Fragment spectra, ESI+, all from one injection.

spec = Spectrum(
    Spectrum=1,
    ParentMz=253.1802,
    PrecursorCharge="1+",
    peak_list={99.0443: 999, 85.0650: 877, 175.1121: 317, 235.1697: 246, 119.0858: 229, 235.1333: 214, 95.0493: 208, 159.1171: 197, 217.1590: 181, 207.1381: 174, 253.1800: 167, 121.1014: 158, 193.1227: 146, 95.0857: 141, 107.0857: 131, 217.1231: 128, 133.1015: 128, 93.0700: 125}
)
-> Likely formula C15H24O3 ([M+H]+, ion C15H25O3+). Observed at 405 s.

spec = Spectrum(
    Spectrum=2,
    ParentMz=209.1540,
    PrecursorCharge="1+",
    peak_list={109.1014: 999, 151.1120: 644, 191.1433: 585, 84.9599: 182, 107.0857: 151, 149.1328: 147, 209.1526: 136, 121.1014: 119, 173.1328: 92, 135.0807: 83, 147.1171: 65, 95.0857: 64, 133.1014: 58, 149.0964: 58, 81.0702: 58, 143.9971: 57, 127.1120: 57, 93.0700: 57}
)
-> The ion is C13H21O2+. Observed at 402 s.

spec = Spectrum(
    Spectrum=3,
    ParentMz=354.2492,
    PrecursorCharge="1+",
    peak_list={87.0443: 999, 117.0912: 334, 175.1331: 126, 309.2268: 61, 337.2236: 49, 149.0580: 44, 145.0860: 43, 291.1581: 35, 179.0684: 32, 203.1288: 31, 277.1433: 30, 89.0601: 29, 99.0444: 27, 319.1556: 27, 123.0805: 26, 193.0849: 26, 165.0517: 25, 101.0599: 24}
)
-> Peaks explained: 309.2268 C15H33O6+, 175.1331 C9H19O3+, 117.0912 C6H13O2+, 87.0443 C4H7O2+. Likely formula C16H32O7 ([M+NH4]+, ion C16H36NO7+). Observed at 408 s.
Possible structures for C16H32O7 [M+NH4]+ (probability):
- CC(O)COC(C)COC(C)COC(C)COC(C)COC=O (in silico): 0.08
- O=COCCCOCCCOCCCOCCCOCCCO (in silico): 0.06
- none of these: 0.86

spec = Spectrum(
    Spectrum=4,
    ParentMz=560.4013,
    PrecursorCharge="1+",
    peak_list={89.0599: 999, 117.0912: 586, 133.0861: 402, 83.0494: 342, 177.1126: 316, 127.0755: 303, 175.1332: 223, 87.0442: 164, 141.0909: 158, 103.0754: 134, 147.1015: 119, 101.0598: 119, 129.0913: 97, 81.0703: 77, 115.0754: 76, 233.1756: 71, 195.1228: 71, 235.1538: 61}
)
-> Main product ions: 133.0861 C6H13O3+, 117.0912 C6H13O2+, 89.0599 C4H9O2+, 83.0494 C5H7O+. Likely formula C26H54O11 ([M+NH4]+, ion C26H58NO11+). Class: Organooxygen compounds. Observed at 404 s.

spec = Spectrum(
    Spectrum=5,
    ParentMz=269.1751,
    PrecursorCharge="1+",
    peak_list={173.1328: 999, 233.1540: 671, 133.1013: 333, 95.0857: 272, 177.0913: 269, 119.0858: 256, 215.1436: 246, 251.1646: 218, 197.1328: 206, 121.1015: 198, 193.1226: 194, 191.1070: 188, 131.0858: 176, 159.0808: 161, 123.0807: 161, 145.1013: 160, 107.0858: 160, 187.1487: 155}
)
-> The ion is C15H25O4+. Observed at 409 s.

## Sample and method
Source given for the study: environmental samples
Acquired on: Q Exactive
Study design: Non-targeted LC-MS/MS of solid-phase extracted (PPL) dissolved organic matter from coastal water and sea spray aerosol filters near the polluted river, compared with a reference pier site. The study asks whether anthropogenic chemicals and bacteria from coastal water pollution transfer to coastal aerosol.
Run details: material: aerosol filter extract
Dataset: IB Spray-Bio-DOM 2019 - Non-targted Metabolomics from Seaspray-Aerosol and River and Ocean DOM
